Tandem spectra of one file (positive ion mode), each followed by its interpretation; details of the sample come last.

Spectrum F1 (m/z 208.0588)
89.036/2.4
106.061/2.2
116.048/6.9 [C8H6N+ (C2H4O4 lost)]
120.043/2.1
134.058/5.1 [C8H8NO+ (C2H2O3 lost)]
144.043/47.0 [C9H6NO+ (CH2O2 + H2O lost)]
145.047/4.6
148.038/16.2 [C8H6NO2+ (C2H4O2 lost)]
160.039/3.0
162.053/100.0 [C9H8NO2+ (CH2O2 lost)]
163.057/4.1
ID: C10H10NO4+; most likely C10H9NO4 as [M+H]+. No structure assigned. Likely class: Indoles and derivatives. Observed at 47 s.
Ranked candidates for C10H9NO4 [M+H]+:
  14% 2-(7-hydroxy-2-oxo-1,3-dihydroindol-3-yl)acetic acid, O=C(O)CC1C(=O)Nc2c(O)cccc21
  5% 2-(6-hydroxy-2-oxo-1,3-dihydroindol-3-yl)acetic acid, O=C(O)CC1C(=O)Nc2cc(O)ccc21
  3% 2-(5-hydroxy-2-oxo-1,3-dihydroindol-3-yl)acetic acid, O=C(O)CC1C(=O)Nc2ccc(O)cc21 (in silico)
  78% something else

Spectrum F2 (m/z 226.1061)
82.064/3.6
125.046/3.1
126.053/100.0 [C6H8NO2+ (C5H8O2 lost)]
127.037/33.0 [C6H7O3+ (C5H9NO lost)]
139.061/2.2
164.068/3.0
166.084/2.6
180.100/2.2
208.095/10.7 [C11H14NO3+ (H2O lost)]
226.106/47.2 [C11H16NO4+ precursor]
ID: C11H16NO4+; most likely C11H15NO4 as [M+H]+. No structure assigned. Observed at 44 s.
Ranked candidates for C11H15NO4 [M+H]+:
  22% 5-(3-hydroxy-2-methyl-4-oxo-1-pyridinyl)pentanoic acid, Cc1c(O)c(=O)ccn1CCCCC(=O)O
  78% something else

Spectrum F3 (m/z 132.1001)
67.055/2.8
69.070/12.9 [C5H9+ (CH5NO2 lost)]
73.065/2.2
81.045/2.4
86.095/100.0 [C5H12N+ (CH2O2 lost)]
87.098/5.5
112.020/11.5
113.026/4.5
123.077/3.8
ID: C6H14NO2+; most likely C6H13NO2 as [M+H]+. No structure assigned. Observed at 22 s.
Ranked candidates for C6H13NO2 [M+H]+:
  30% Leucine, CC(C)CC(N)C(=O)O
  5% Isoleucine, CCC(C)C(N)C(=O)O
  65% something else

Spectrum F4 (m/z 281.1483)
70.064/3.5 [C4H8N+]
83.058/3.2
84.079/4.3 [C5H10N+ (C9H11NO4 lost)]
86.095/3.0 [C5H12N+ (C9H9NO4 lost)]
91.053/27.1 [C7H7+ (C7H14N2O4 lost)]
107.045/2.8 [C2H7N2O3+ (C12H14O lost)]
110.069/2.4
116.068/17.3 [C5H10NO2+ (C9H11NO2 lost)]
118.065/5.7 [C8H8N+ (C6H13NO4 lost)]
119.048/17.8 [C8H7O+ (C6H14N2O3 lost)]
120.050/3.5
120.079/9.5 [C8H10N+ (C6H11NO4 lost)]
121.067/2.6
123.041/4.3
123.079/5.8
129.100/4.4 [C6H13N2O+ (C8H8O3 lost)]
132.100/2.7
135.093/5.0
136.074/100.0 [C8H10NO+ (C6H11NO3 lost)]
137.077/13.2
141.101/2.8
145.076/4.4 [C9H9N2+ (C5H12O4 lost)]
146.093/2.5
149.113/2.8
150.075/2.9
161.070/3.2
165.101/2.6
166.095/2.4
182.120/2.7
183.111/4.8 [C9H15N2O2+ (C5H6O2 lost)]
195.115/2.8
203.080/4.0
233.126/4.5
261.123/6.0
279.136/3.1
281.149/5.3 [C14H21N2O4+ precursor]
ID: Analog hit: H-Tyr-Ile-OH | CCC(C)C(NC(=O)C(N)Cc1ccc(O)cc1)C(=O)O | [M+H]+ | delta -14.0157 | -CH2. (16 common, 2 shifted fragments) Likely C14H20N2O4, observed as [M+H]+. The scaffold is a hypothesis. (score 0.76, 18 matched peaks). Observed at 41 s.

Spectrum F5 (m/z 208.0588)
86.095/2.2
92.048/3.0
96.045/5.9
107.047/3.4
116.048/20.1 [C8H6N+ (C2H4O4 lost)]
134.058/20.9 [C8H8NO+ (C2H2O3 lost)]
144.042/30.6 [C9H6NO+ (CH2O2 + H2O lost)]
148.037/8.1 [C8H6NO2+ (C2H4O2 lost)]
156.977/2.1
162.053/100.0 [C9H8NO2+ (CH2O2 lost)]
163.056/7.6
ID: C10H10NO4+; most likely C10H9NO4 as [M+H]+. No structure assigned. Likely class: Indoles and derivatives. Observed at 96 s.
Ranked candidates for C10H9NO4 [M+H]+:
  14% 2-(7-hydroxy-2-oxo-1,3-dihydroindol-3-yl)acetic acid, O=C(O)CC1C(=O)Nc2c(O)cccc21
  5% 2-(6-hydroxy-2-oxo-1,3-dihydroindol-3-yl)acetic acid, O=C(O)CC1C(=O)Nc2cc(O)ccc21
  3% 2-(5-hydroxy-2-oxo-1,3-dihydroindol-3-yl)acetic acid, O=C(O)CC1C(=O)Nc2ccc(O)cc21 (in silico)
  78% something else

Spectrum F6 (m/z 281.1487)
70.064/3.2
83.049/2.1
84.079/3.4
91.053/18.3 [C7H7+ (C7H14N2O4 lost)]
107.049/2.9
108.047/2.1
109.064/2.1
110.068/3.7
116.068/3.3
118.063/4.3 [C8H8N+ (C6H13NO4 lost)]
119.047/18.1 [C8H7O+ (C6H14N2O3 lost)]
123.041/6.0 [C7H7O2+ (C7H14N2O2 lost)]
134.058/2.2
135.089/3.9
136.074/100.0 [C8H10NO+ (C6H11NO3 lost)]
137.076/9.4
165.050/2.4
170.911/2.9
179.080/2.0
182.113/2.1
206.082/2.4
279.137/4.4
281.153/5.0
ID: C14H21N2O4+; most likely C14H20N2O4 as [M+H]+. No structure assigned. Likely class: Carboxylic acids and derivatives. Observed at 39 s.
Ranked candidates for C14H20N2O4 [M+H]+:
  11% CCCC(N)C(=O)NC(Cc1ccc(O)cc1)C(=O)O
  5% Tyrosyl-Valine, CC(C)C(NC(=O)C(N)Cc1ccc(O)cc1)C(=O)O
  3% CCC(CN)C(=O)NC(Cc1ccc(O)cc1)C(=O)O
  81% something else

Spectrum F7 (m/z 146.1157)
71.048/3.4
79.054/4.2 [C6H7+ (CH9NO2 lost)]
81.071/4.5 [C6H9+ (CH7NO2 lost)]
82.062/3.5
84.043/89.1 [C4H6NO+ (C3H10O lost)]
84.079/100.0 [C5H10N+ (C2H6O2 lost)]
85.027/3.4
87.041/6.7 [C4H7O2+ (C3H9N lost)]
98.094/10.8 [C6H12N+ (CH4O2 lost)]
102.051/4.1
112.020/7.9
113.026/17.7
115.024/10.4
126.036/4.0
130.086/4.7 [C6H12NO2+ (CH4 lost)]
144.048/3.4
144.101/13.3
146.115/9.9 [C7H16NO2+ precursor]
ID: Ion formula C7H16NO2+; adduct and structure open. Observed at 16 s.

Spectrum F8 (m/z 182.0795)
80.047/2.0
91.053/100.0 [C7H7+ benzyl/tropylium]
92.056/4.7
95.048/44.9 [C6H7O+ (*c1ccc(O)cc1)]
96.045/4.3
103.052/3.6 [C8H7+ (CH5NO3 lost)]
105.043/4.2
107.047/20.8 [C7H7O+ hydroxybenzyl]
108.043/2.3
109.063/4.8 [C7H9O+ (*Cc1ccc(O)cc1)]
117.066/3.2
118.063/7.5 [C8H8N+ (CH2O2 + H2O lost)]
119.047/68.9 [C8H7O+ (CH5NO2 lost)]
120.051/6.7
123.042/50.0 [C7H7O2+ (C2H5NO lost)]
124.045/3.9
135.067/2.9
136.074/78.5 [C8H10NO+ tyrosine immonium]
137.077/5.6
138.053/2.4
147.042/10.7 [C9H7O2+ (H2O + NH3 lost)]
148.040/2.8
165.052/2.2 [C9H9O3+ (NH3 lost)]
ID: C9H11NO3, seen as [M+H]+. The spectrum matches Tyrosine, NC(Cc1ccc(O)cc1)C(=O)O (MSI level 2). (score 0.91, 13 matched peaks). Observed at 18 s.

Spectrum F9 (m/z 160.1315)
58.066/4.0
60.079/5.3 [C3H10N+ (C5H8O2 lost)]
70.066/2.7 [C4H8N+ (C4H10O2 lost)]
83.048/25.8 [C5H7O+ (C3H11NO lost)]
84.050/4.1
96.080/2.8 [C6H10N+ (C2H8O2 lost)]
98.096/4.5 [C6H12N+ (C2H6O2 lost)]
101.058/61.1 [C5H9O2+ (C3H9N lost)]
102.061/4.5
112.085/3.7
133.032/2.5
138.962/5.4
156.973/3.2
160.131/100.0 [C8H18NO2+ precursor]
ID: Ion formula C8H18NO2+; adduct and structure open. Observed at 15 s.

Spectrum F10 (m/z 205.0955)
86.094/7.3
91.053/10.0 [C7H7+ (C4H6N2O2 lost)]
109.063/4.5
115.053/19.4 [C9H7+ (C2H6N2O2 lost)]
117.061/6.7
118.064/100.0 [C8H8N+ (*c1c[nH]c2ccccc12)]
130.063/32.3 [C9H8N+ indolylmethyl (quinolinium)]
131.071/4.4
132.042/7.9
132.079/32.3 [C9H10N+ (*Cc1c[nH]c2ccccc12)]
142.063/18.0 [C10H8N+ (CH5NO2 lost)]
143.071/53.3
144.044/4.9
144.079/38.3 [C10H10N+ (CH3NO2 lost)]
146.058/85.9 [C9H8NO+ (C2H5NO lost)]
147.061/5.6
159.091/31.9 [C10H11N2+ tryptophan immonium]
170.060/24.7 [C11H8NO+ (H2O + NH3 lost)]
188.067/9.8 [C11H10NO2+ (NH3 lost)]
189.071/6.6
ID: [M+H]+, C11H12N2O2, NC(Cc1c[nH]c2ccccc12)C(=O)O, Tryptophan [level 2]. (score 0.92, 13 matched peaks). Observed at 69 s.

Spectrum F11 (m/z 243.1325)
70.065/2.7
81.035/2.6
84.044/6.7 [C4H6NO+ (C7H13NO3 lost)]
84.079/9.7 [C5H10N+ (C6H9NO4 lost)]
85.026/3.0
86.095/13.5 [C5H12N+ (C6H7NO4 lost)]
87.043/2.9
98.022/4.7 [C4H4NO2+ (C7H15NO2 lost)]
100.074/3.4
101.060/3.8
103.053/7.4 [C8H7+ (C3H12N2O4 lost)]
104.056/3.3
107.047/2.8
110.021/7.5 [C5H4NO2+ (C6H15NO2 lost)]
113.106/6.5 [C6H13N2+ (C5H6O4 lost)]
116.069/3.5
120.079/100.0 [C8H10N+ (C3H9NO4 lost)]
121.085/5.4
123.043/3.3
124.074/4.2 [C7H10NO+ (C4H9NO3 lost)]
124.110/2.6
126.090/5.2 [C7H12NO+ (C4H7NO3 lost)]
127.051/7.0
137.061/2.7
141.102/17.7 [C7H13N2O+ (C4H6O3 lost)]
142.049/7.4 [C6H8NO3+ (C5H11NO lost)]
152.111/3.0
164.079/3.1
166.084/16.4 [C9H12NO2+ (C2H7NO2 lost)]
167.085/4.2
179.120/2.8
196.104/3.8
198.148/2.7
206.090/2.6
241.111/2.7
241.153/9.5
ID: Ion formula C11H19N2O4+; adduct and structure open. Likely class: Carboxylic acids and derivatives. Observed at 36 s.

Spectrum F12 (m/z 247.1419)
117.067/5.3
118.063/33.1 [C8H8N+ (C6H11NO2 lost)]
119.065/3.6
132.079/5.9 [C9H10N+ (C5H9NO2 lost)]
142.060/5.0
143.071/21.9
144.078/40.6 [C10H10N+ (C4H9NO2 lost)]
146.058/100.0 [C9H8NO+ (C5H11NO lost)]
147.063/9.6
170.060/7.4 [C11H8NO+ (C3H11NO lost)]
170.912/4.0
188.069/42.8 [C11H10NO2+ (C3H9N lost)]
189.077/3.8
231.102/3.5
ID: Ion formula C14H19N2O2+; adduct and structure open. Observed at 79 s.

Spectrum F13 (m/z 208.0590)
116.047/8.2 [C8H6N+ (C2H4O4 lost)]
134.058/10.0 [C8H8NO+ (C2H2O3 lost)]
144.043/54.9 [C9H6NO+ (CH2O2 + H2O lost)]
145.045/4.7
148.037/18.5 [C8H6NO2+ (C2H4O2 lost)]
149.042/2.4
162.053/100.0 [C9H8NO2+ (CH2O2 lost)]
163.057/8.5
ID: C10H10NO4+; most likely C10H9NO4 as [M+H]+. No structure assigned. Likely class: Indoles and derivatives. Observed at 45 s.
Ranked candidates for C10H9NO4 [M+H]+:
  14% 2-(7-hydroxy-2-oxo-1,3-dihydroindol-3-yl)acetic acid, O=C(O)CC1C(=O)Nc2c(O)cccc21
  5% 2-(6-hydroxy-2-oxo-1,3-dihydroindol-3-yl)acetic acid, O=C(O)CC1C(=O)Nc2cc(O)ccc21
  3% 2-(5-hydroxy-2-oxo-1,3-dihydroindol-3-yl)acetic acid, O=C(O)CC1C(=O)Nc2ccc(O)cc21 (in silico)
  78% something else

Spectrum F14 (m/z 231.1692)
69.069/14.3 [C5H9+ (C6H14N2O3 lost)]
70.063/11.7 [C4H8N+ (C7H15NO3 lost)]
74.059/4.1 [C3H8NO+ (C8H15NO2 lost)]
84.080/7.1 [C5H10N+ (C6H13NO3 lost)]
86.095/100.0 [C5H12N+ (C6H11NO3 lost)]
87.098/5.9
116.069/11.2 [C5H10NO2+ (C6H13NO lost)]
120.078/4.4
129.103/5.5
139.121/23.4 [C8H15N2+ (C3H8O3 lost)]
185.127/4.6 [C9H17N2O2+ (C2H6O lost)]
200.071/3.2
215.091/4.1
ID: C11H23N2O3+; most likely C11H22N2O3 as [M+H]+. No structure assigned. Observed at 45 s.

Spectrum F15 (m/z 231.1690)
70.064/11.6 [C4H8N+ (C7H15NO3 lost)]
72.080/52.0 [C4H10N+ (C7H13NO3 lost)]
84.080/4.7 [C5H10N+ (C6H13NO3 lost)]
86.095/100.0 [C5H12N+ (C6H11NO3 lost)]
87.098/5.6
116.068/35.8 [C5H10NO2+ (C6H13NO lost)]
117.074/5.2
118.085/5.3 [C5H12NO2+ (C6H11NO lost)]
120.077/5.0
132.102/4.4 [C6H14NO2+ (C5H9NO lost)]
147.101/3.6
ID: C11H23N2O3+; most likely C11H22N2O3 as [M+H]+. No structure assigned. Observed at 54 s.

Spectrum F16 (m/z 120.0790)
65.038/4.9 [C5H5+ (C3H5N lost)]
77.040/8.5
91.053/34.1 [C7H7+ (CH3N lost)]
92.060/6.6
95.044/5.1
102.044/9.8
103.053/100.0 [C8H7+ (NH3 lost)]
104.056/5.9
105.043/9.1
118.063/15.5
120.078/9.9 [C8H10N+ precursor]
ID: Ion formula C8H10N+; adduct and structure open. Observed at 29 s.

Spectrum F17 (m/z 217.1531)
70.064/10.0 [C4H8N+ (C6H13NO3 lost)]
72.080/100.0 [C4H10N+ (C6H11NO3 lost)]
73.083/5.5
82.065/2.8
84.045/3.7
84.080/11.2 [C5H10N+ (C5H11NO3 lost)]
98.094/3.4
110.074/2.4
112.074/3.0
116.070/14.2 [C5H10NO2+ (C5H11NO lost)]
118.085/5.1 [C5H12NO2+ (C5H9NO lost)]
130.082/2.8
138.090/2.5
152.067/2.9
160.073/2.1
169.057/3.3
170.078/2.5
171.082/2.4
172.103/3.1
215.143/2.8
ID: C10H21N2O3+; most likely C10H20N2O3 as [M+H]+. No structure assigned. Observed at 27 s.
Ranked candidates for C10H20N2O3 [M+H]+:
  16% Valylvaline, CC(C)C(N)C(=O)NC(C(=O)O)C(C)C
  84% something else

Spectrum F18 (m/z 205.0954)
91.053/8.5 [C7H7+ (C4H6N2O2 lost)]
103.052/2.1
115.052/20.0 [C9H7+ (C2H6N2O2 lost)]
116.055/2.9
117.056/14.2
118.063/100.0 [C8H8N+ (*c1c[nH]c2ccccc12)]
119.066/6.9
128.047/2.9
130.063/21.3 [C9H8N+ indolylmethyl (quinolinium)]
131.067/2.4
132.079/36.2 [C9H10N+ (*Cc1c[nH]c2ccccc12)]
133.081/2.9
142.063/21.2 [C10H8N+ (CH5NO2 lost)]
143.071/53.7
144.078/46.2 [C10H10N+ (CH3NO2 lost)]
145.081/4.6
146.058/98.5 [C9H8NO+ (C2H5NO lost)]
147.061/6.3
155.061/2.8
159.090/18.5 [C10H11N2+ tryptophan immonium]
160.073/3.1
170.059/16.9 [C11H8NO+ (H2O + NH3 lost)]
188.069/12.2 [C11H10NO2+ (NH3 lost)]
ID: Tryptophan, C11H12N2O2, [M+H]+, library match (level 2). SMILES NC(Cc1c[nH]c2ccccc12)C(=O)O. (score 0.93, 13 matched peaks). Observed at 52 s.

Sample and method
Species: Homo sapiens
MS platform: maXis
Preparation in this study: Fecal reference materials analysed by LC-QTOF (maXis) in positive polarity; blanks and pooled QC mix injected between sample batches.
Material: homogenized human fecal material
Method: positive polarity, maXis Q-TOF
Data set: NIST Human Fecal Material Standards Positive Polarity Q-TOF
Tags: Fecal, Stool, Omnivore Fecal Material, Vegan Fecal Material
